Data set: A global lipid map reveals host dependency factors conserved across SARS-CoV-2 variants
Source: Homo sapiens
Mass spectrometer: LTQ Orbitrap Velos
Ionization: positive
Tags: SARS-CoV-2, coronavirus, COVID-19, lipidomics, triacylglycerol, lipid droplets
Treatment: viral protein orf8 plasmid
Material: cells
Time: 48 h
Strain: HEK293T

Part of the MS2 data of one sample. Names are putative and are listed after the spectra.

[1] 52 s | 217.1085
Big peaks, > 30 %: 217.108 [C10H17O5+ precursor]
Mid-size peaks, 5–30 %: 155.071 [C8H11O3+ (loss of C2H6O2)],173.082 [C8H13O4+ (loss of C2H4O)]
Small peaks, ≤ 5 %: 132.093,136.913,154.169,182.793,199.097 [C10H15O4+ (loss of H2O)],211.971
[2] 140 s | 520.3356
Big peaks, > 30 %: 133.087 [C6H13O3+]
Mid-size peaks, 5–30 %: 131.071 [C6H11O3+],177.113 [C8H17O4+],264.270 [C18H34N+],280.265 [C18H34NO+],502.501
Small peaks, ≤ 5 %: 115.056,252.271 [C17H34N+],503.310
[3] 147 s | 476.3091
Big peaks, > 30 %: 133.087 [C6H13O3+ (*CCOCCOCCO)]
Mid-size peaks, 5–30 %: 115.057,159.083,177.113 [C8H17O4+ (*CCOCCOCCOCCO)],203.110,459.284 [C20H43O11+ (loss of NH3)]
Small peaks, ≤ 5 %: 131.071 [C6H11O3+]
[4] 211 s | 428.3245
Big peaks, > 30 %: 133.087 [C6H13O3+],177.113 [C8H17O4+]
Mid-size peaks, 5–30 %: 117.092 [C6H13O2+],129.128 [C8H17O+],150.996,173.155 [C10H21O2+],217.181 [C12H25O3+],327.205,392.013,411.300,420.672
Small peaks, ≤ 5 %: 138.819,141.027,151.827,203.928,234.924,246.223,300.793,384.961
[5] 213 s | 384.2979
Big peaks, > 30 %: 133.086 [C6H13O3+],177.113 [C8H17O4+]
Mid-size peaks, 5–30 %: 120.030,126.975,129.128 [C8H17O+],160.062 [C6H10NO4+],162.059,173.154 [C10H21O2+],220.973,226.748,228.813,239.149,241.746,283.177 [C12H27O7+],367.269
[6] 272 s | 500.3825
Big peaks, > 30 %: 133.087 [C6H13O3+]
Mid-size peaks, 5–30 %: 113.133 [C8H17+],117.092 [C6H13O2+],157.159 [C10H21O+],177.113 [C8H17O4+],201.186 [C12H25O2+],245.211
Small peaks, ≤ 5 %: 104.118,123.091,131.071,209.095,221.139,371.229,478.989
[7] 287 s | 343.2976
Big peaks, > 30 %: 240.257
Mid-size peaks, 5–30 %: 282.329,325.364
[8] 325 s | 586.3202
Big peaks, > 30 %: 135.081 [C9H11O+],285.149,325.181 [C21H25O3+],569.294 [C36H41O6+ (loss of NH3)]
Mid-size peaks, 5–30 %: 115.001,133.066 [C9H9O+],155.990,159.043,173.097 [C12H13O+],191.108 [C12H15O2+],203.904,215.979,259.219,345.201,419.225 [C27H31O4+],457.815,506.374
[9] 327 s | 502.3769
Big peaks, > 30 %: 121.065 [C8H9O+],133.087,165.092 [C10H13O2+],247.207 [C17H27O+],291.234,359.210 [C18H31O7+]
Mid-size peaks, 5–30 %: 98.988,147.081 [C10H11O+],165.984,173.833,177.114,209.118 [C12H17O3+],221.139,258.120,264.270 [C18H34N+],271.156 [C14H23O5+],290.010,312.924,413.191,465.069,483.925,485.348
[10] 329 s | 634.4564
Big peaks, > 30 %: 133.087 [C6H13O3+],247.208 [C17H27O+],291.234 [C19H31O2+]
Mid-size peaks, 5–30 %: 121.065 [C8H9O+],147.081 [C10H11O+],165.092 [C10H13O2+],177.113 [C8H17O4+],273.223 [C19H29O+],287.738,307.902,314.863,324.025,335.259,385.474,442.941,566.290,581.817,594.184,622.818
[11] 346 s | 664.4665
Big peaks, > 30 %: 133.087 [C6H13O3+],233.191 [C16H25O+],277.218 [C18H29O2+]
Mid-size peaks, 5–30 %: 121.066 [C8H9O+],131.071 [C6H11O3+],147.082 [C10H11O+],165.092 [C10H13O2+],175.098 [C8H15O4+],177.113 [C8H17O4+],209.120,259.207 [C18H27O+],321.244 [C20H33O3+]
Small peaks, ≤ 5 %: 149.098 [C10H13O+],167.109,184.075,191.109,193.124 [C12H17O2+],211.134 [C12H19O3+],221.140 [C10H21O5+],275.240,647.439
[12] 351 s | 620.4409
Big peaks, > 30 %: 133.087 [C6H13O3+],165.092 [C10H13O2+],233.191 [C16H25O+],277.218 [C18H29O2+]
Mid-size peaks, 5–30 %: 121.066 [C8H9O+],131.071 [C6H11O3+],147.081 [C10H11O+],177.113 [C8H17O4+],191.108 [C12H15O2+],209.118 [C12H17O3+],259.208 [C18H27O+],321.243 [C20H33O3+]
Small peaks, ≤ 5 %: 149.097,163.113,175.098 [C8H15O4+],211.134,221.139,303.234,491.283,603.411
[13] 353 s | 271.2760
Big peaks, > 30 %: 240.233 [C15H30NO+ (loss of CH5N)],271.276 [C16H35N2O+ precursor]
Mid-size peaks, 5–30 %: 254.249 [C16H32NO+ (loss of NH3)]
[14] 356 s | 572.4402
Big peaks, > 30 %: 133.087 [C6H13O3+],177.113 [C8H17O4+]
Mid-size peaks, 5–30 %: 117.092 [C6H13O2+],141.164 [C10H21+],229.216
Small peaks, ≤ 5 %: 99.117,175.097,221.139,273.241
[15] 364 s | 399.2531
Big peaks, > 30 %: 199.074 [C6H16O5P+]
Mid-size peaks, 5–30 %: 98.985 [H4O4P+],101.097 [C6H13O+],125.000 [C2H6O4P+],143.011 [C2H8O5P+],299.163 [C12H28O6P+]
Small peaks, ≤ 5 %: 243.102
[16] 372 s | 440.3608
Big peaks, > 30 %: 133.087 [C6H13O3+],177.113 [C8H17O4+]
Mid-size peaks, 5–30 %: 141.164 [C10H21+],195.125 [C8H19O5+],229.217 [C14H29O2+],239.151 [C10H23O6+],283.177 [C12H27O7+],423.334 [C22H47O7+ (loss of NH3)]
Small peaks, ≤ 5 %: 99.118,117.092 [C6H13O2+],151.098,185.192,273.245
[17] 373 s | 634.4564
Big peaks, > 30 %: 133.087 [C6H13O3+],165.092 [C10H13O2+],247.206 [C17H27O+],291.233 [C19H31O2+]
Mid-size peaks, 5–30 %: 121.065 [C8H9O+],147.081 [C10H11O+],163.112,173.098 [C12H13O+],177.113 [C8H17O4+],209.118 [C12H17O3+],273.221,335.257,561.175
Small peaks, ≤ 5 %: 123.072,131.070 [C6H11O3+],148.193,264.252,277.889,324.030,343.145,399.162,523.139
[18] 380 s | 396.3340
Big peaks, > 30 %: 133.087 [C6H13O3+],239.150 [C10H23O6+]
Mid-size peaks, 5–30 %: 151.097 [C6H15O4+],177.113 [C8H17O4+],195.124 [C8H19O5+],280.967,379.309 [C20H43O6+ (loss of NH3)]
Small peaks, ≤ 5 %: 99.117 [C7H15+],104.846,112.885,113.847,118.988,147.063,175.118,220.138,292.284,310.897,322.783,337.805,351.394,388.354,388.906
[19] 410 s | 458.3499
Big peaks, > 30 %: 121.066 [C8H9O+],133.087,165.092 [C10H13O2+],315.183 [C16H27O6+],458.357
Mid-size peaks, 5–30 %: 177.113,209.118 [C12H17O3+],247.207 [C17H27O+],271.154,291.234
Small peaks, ≤ 5 %: 107.873,163.113 [C11H15O+],204.843,225.054,247.834,364.273,410.794,441.326
[20] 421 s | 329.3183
Big peaks, > 30 %: 268.265 [C17H34NO+ (loss of C2H7NO)]
Mid-size peaks, 5–30 %: 329.319 [C19H41N2O2+ precursor]
[21] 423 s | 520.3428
Big peaks, > 30 %: 104.108 [C5H14NO+],184.074 [C5H15NO4P+]
Mid-size peaks, 5–30 %: 502.332 [C26H49NO6P+ (loss of H2O)],520.343 [C26H51NO7P+ precursor]
Small peaks, ≤ 5 %: 264.270 [C18H34N+],337.275
[22] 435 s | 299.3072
Big peaks, > 30 %: 268.265 [C17H34NO+ (loss of CH5N)],299.307 [C18H39N2O+ precursor]
Mid-size peaks, 5–30 %: 282.281 [C18H36NO+ (loss of NH3)]
[23] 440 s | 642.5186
Big peaks, > 30 %: 133.087 [C6H13O3+]
Mid-size peaks, 5–30 %: 97.101 [C7H13+],111.117 [C8H15+],117.092 [C6H13O2+],177.113 [C8H17O4+],221.140 [C10H21O5+]
Small peaks, ≤ 5 %: 150.900,217.175,231.999,299.294,324.041,442.139,454.779,599.724
[24] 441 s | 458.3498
Big peaks, > 30 %: 121.065 [C8H9O+],133.087,165.092 [C10H13O2+],209.118 [C12H17O3+],291.234,315.182 [C16H27O6+]
Mid-size peaks, 5–30 %: 147.081 [C10H11O+],177.114,227.131,247.208 [C17H27O+],279.113,441.327
Small peaks, ≤ 5 %: 91.916,100.018,111.969,116.960,122.889,216.273,390.139,434.796
[25] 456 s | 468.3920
Big peaks, > 30 %: 133.087,177.113
Mid-size peaks, 5–30 %: 104.108,169.197 [C12H25+],221.140,239.151 [C10H23O6+],257.250,283.177 [C12H27O7+],451.368
Small peaks, ≤ 5 %: 97.102 [C7H13+],99.117 [C7H15+],117.092 [C6H13O2+],195.123

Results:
1 (217.1085): Best formula C10H16O5 as [M+H]+; not identified further.
2 (520.3356): Ion formula C22H50NO12+; adduct and structure open.
3 (476.3091): Best structure, with high confidence: decaethylene glycol, OCCOCCOCCOCCOCCOCCOCCOCCOCCOCCO (C20H42O11, [M+NH4]+).
Ranked candidates for C20H42O11 [M+NH4]+: decaethylene glycol, OCCOCCOCCOCCOCCOCCOCCOCCOCCOCCO: 0.91; other: 0.09
4 (428.3245): C20H46NO8+; most likely C20H42O8 as [M+NH4]+. No structure assigned. Likely class: Organooxygen compounds. (p = 0.98).
Ranked candidates for C20H42O8 [M+NH4]+: CCCCCCOCCOCCOCCOCCOCCOCCOCCO: 0.51; CCC(C)CCOCCOCCOCCOCCOCCOCCOCCO: 0.10; CC(C)(C)CCOCCOCCOCCOCCOCCOCCOCCO: 0.06; CCCC(C)COCCOCCOCCOCCOCCOCCOCCO: 0.03; other: 0.30
5 (384.2979): C18H42NO7+; most likely C18H38O7 as [M+NH4]+. No structure assigned.
Ranked candidates for C18H38O7 [M+NH4]+: CCCCCCOCCOCCOCCOCCOCCOCCO: 0.43; CCC(C)CCOCCOCCOCCOCCOCCOCCO: 0.08; other: 0.49
6 (500.3825): C24H54NO9+; most likely C24H50O9 as [M+NH4]+. No structure assigned. (p = 0.99).
Ranked candidates for C24H50O9 [M+NH4]+: CCCCCCCCOCCOCCOCCOCCOCCOCCOCCOCCO: 0.47; CCCCC(CC)COCCOCCOCCOCCOCCOCCOCCOCCO: 0.09; other: 0.44
7 (343.2976): Ion formula C19H39N2O3+; adduct and structure open.
8 (586.3202): C36H44NO6+; most likely C36H40O6 as [M+NH4]+. No structure assigned.
Ranked candidates for C36H40O6 [M+NH4]+: CC(C)(c1ccc(O)cc1)c1ccc(OCC(O)COc2ccc(C(C)(C)c3ccc(OCC4CO4)cc3)cc2)cc1: 0.39; CC1(C)c2ccc(cc2)OCC(O)COc2ccc(cc2)C(C)(C)c2ccc(cc2)OCC(O)COc2ccc1cc2: 0.32; other: 0.29
9 (502.3769): Ion formula C27H52NO7+; adduct and structure open.
10 (634.4564): Nonoxynol-9, CCCCCCCCCc1ccc(OCCOCCOCCOCCOCCOCCOCCOCCOCCO)cc1 or a close isomer (C33H60O10, [M+NH4]+).
Ranked candidates for C33H60O10 [M+NH4]+: Nonoxynol-9, CCCCCCCCCc1ccc(OCCOCCOCCOCCOCCOCCOCCOCCOCCO)cc1: 0.37; CCC(C)CC(C)(CC)c1ccc(OCCOCCOCCOCCOCCOCCOCCOCCOCCO)cc1: 0.06; CCC(C)CCC(CC)c1ccc(OCCOCCOCCOCCOCCOCCOCCOCCOCCO)cc1: 0.05; CCCCCCC(C)(C)c1ccc(OCCOCCOCCOCCOCCOCCOCCOCCOCCO)cc1: 0.04; other: 0.48
11 (664.4665): C34H66NO11+; most likely C34H62O11 as [M+NH4]+. No structure assigned. Likely class: Benzene and substituted derivatives. (p = 0.97).
Ranked candidates for C34H62O11 [M+NH4]+: Oxtoxynol-10, CC(C)(C)CC(C)(C)c1ccc(OCCOCCOCCOCCOCCOCCOCCOCCOCCOCCO)cc1: 0.47; CCCCCCCCc1ccc(OCCOCCOCCOCCOCCOCCOCCOCCOCCOCCO)cc1: 0.09; CCCCCC(C)(C)c1ccc(OCCOCCOCCOCCOCCOCCOCCOCCOCCOCCO)cc1: 0.03; other: 0.41
12 (620.4409): C32H62NO10+; most likely C32H58O10 as [M+NH4]+. No structure assigned. (p = 0.99).
Ranked candidates for C32H58O10 [M+NH4]+: Igepal CA, CC(C)(C)CC(C)(C)c1ccc(OCCOCCOCCOCCOCCOCCOCCOCCOCCO)cc1: 0.44; CCCCCCCCc1ccc(OCCOCCOCCOCCOCCOCCOCCOCCOCCO)cc1: 0.14; other: 0.42
13 (271.2760): C16H35N2O+; most likely C16H34N2O as [M+H]+. No structure assigned.
Ranked candidates for C16H34N2O [M+H]+: N-[3-(methylamino)propyl]dodecanamide, CCCCCCCCCCCC(=O)NCCCNC: 0.08; N-(3-aminopropyl)-N-methyldodecanamide, CCCCCCCCCCCC(=O)N(C)CCCN: 0.06; other: 0.86
14 (572.4402): C28H62NO10+; most likely C28H58O10 as [M+NH4]+. No structure assigned. (p = 0.98).
Ranked candidates for C28H58O10 [M+NH4]+: CCCCCCCCCCOCCOCCOCCOCCOCCOCCOCCOCCOCCO: 0.50; CC(C)CCCCCCCOCCOCCOCCOCCOCCOCCOCCOCCOCCO: 0.05; other: 0.45
15 (399.2531): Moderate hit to Tri(butoxyethyl)phosphate, CCCCOCCOP(=O)(OCCOCCCC)OCCOCCCC; C18H39O7P as [M+H]+. The formula is firmer than the structure.
16 (440.3608): C22H50NO7+; most likely C22H46O7 as [M+NH4]+. No structure assigned.
Ranked candidates for C22H46O7 [M+NH4]+: CCCCCCCCCCOCCOCCOCCOCCOCCOCCO: 0.48; CC(C)CCCCCCCOCCOCCOCCOCCOCCOCCO: 0.05; other: 0.47
17 (634.4564): Nonoxynol-9, CCCCCCCCCc1ccc(OCCOCCOCCOCCOCCOCCOCCOCCOCCO)cc1 or a close isomer (C33H60O10, [M+NH4]+).
Ranked candidates for C33H60O10 [M+NH4]+: Nonoxynol-9, CCCCCCCCCc1ccc(OCCOCCOCCOCCOCCOCCOCCOCCOCCO)cc1: 0.37; CCC(C)CC(C)(CC)c1ccc(OCCOCCOCCOCCOCCOCCOCCOCCOCCO)cc1: 0.06; CCC(C)CCC(CC)c1ccc(OCCOCCOCCOCCOCCOCCOCCOCCOCCO)cc1: 0.05; CCCCCCC(C)(C)c1ccc(OCCOCCOCCOCCOCCOCCOCCOCCOCCO)cc1: 0.04; other: 0.48
18 (396.3340): C20H46NO6+; most likely C20H42O6 as [M+NH4]+. No structure assigned. (p = 0.96).
Ranked candidates for C20H42O6 [M+NH4]+: 2-[2-[2-[2-(2-decoxyethoxy)ethoxy]ethoxy]ethoxy]ethanol, CCCCCCCCCCOCCOCCOCCOCCOCCO: 0.46; CCCCCC(C)CCCOCCOCCOCCOCCOCCO: 0.05; CCCCCCC(C)CCOCCOCCOCCOCCOCCO: 0.05; CC(C)CCCCCCCOCCOCCOCCOCCOCCO: 0.04; CCCCCCCC(C)COCCOCCOCCOCCOCCO: 0.03; other: 0.37
19 (458.3499): C25H48NO6+; most likely C25H44O6 as [M+NH4]+. No structure assigned.
Ranked candidates for C25H44O6 [M+NH4]+: CCCCCCC(C)(C)c1ccc(OCCOCCOCCOCCOCCO)cc1: 0.43; CCCCCCCCCc1ccc(OCCOCCOCCOCCOCCO)cc1: 0.11; CCCCCC(C)(CC)c1ccc(OCCOCCOCCOCCOCCO)cc1: 0.04; CCC(C)CCC(CC)c1ccc(OCCOCCOCCOCCOCCO)cc1: 0.04; other: 0.38
20 (329.3183): Ion formula C19H41N2O2+; adduct and structure open.
Ranked candidates for C19H40N2O2 [M+H]+: N,N-dimethyl-3-(tetradecanoylamino)propan-1-amine oxide, CCCCCCCCCCCCCC(=O)NCCC[N+](C)(C)[O-]: 0.30; other: 0.70
21 (520.3428): [M+H]+ of LPC 18:2, C26H50NO7P (rule-based lipid annotation).
22 (299.3072): C18H39N2O+; most likely C18H38N2O as [M+H]+. No structure assigned.
Ranked candidates for C18H38N2O [M+H]+: N-[3-(methylamino)propyl]tetradecanamide, CCCCCCCCCCCCCC(=O)NCCCNC: 0.44; other: 0.56
23 (642.5186): C33H72NO10+; most likely C33H68O10 as [M+NH4]+. No structure assigned. (p = 0.96).
Ranked candidates for C33H68O10 [M+NH4]+: CCCCCCCCCCCCCCCOCCOCCOCCOCCOCCOCCOCCOCCOCCO: 0.30; CCCCCCCCC(C)CCCCCOCCOCCOCCOCCOCCOCCOCCOCCOCCO (in silico): 0.03; other: 0.67
24 (458.3498): C25H48NO6+; most likely C25H44O6 as [M+NH4]+. No structure assigned. (p = 0.99).
Ranked candidates for C25H44O6 [M+NH4]+: CCCCCCC(C)(C)c1ccc(OCCOCCOCCOCCOCCO)cc1: 0.43; CCCCCCCCCc1ccc(OCCOCCOCCOCCOCCO)cc1: 0.11; CCCCCC(C)(CC)c1ccc(OCCOCCOCCOCCOCCO)cc1: 0.04; CCC(C)CCC(CC)c1ccc(OCCOCCOCCOCCOCCO)cc1: 0.04; other: 0.38
25 (468.3920): C24H54NO7+; most likely C24H50O7 as [M+NH4]+. No structure assigned.
Ranked candidates for C24H50O7 [M+NH4]+: Hexaethylene glycol monododecyl ether, CCCCCCCCCCCCOCCOCCOCCOCCOCCOCCO: 0.55; other: 0.45
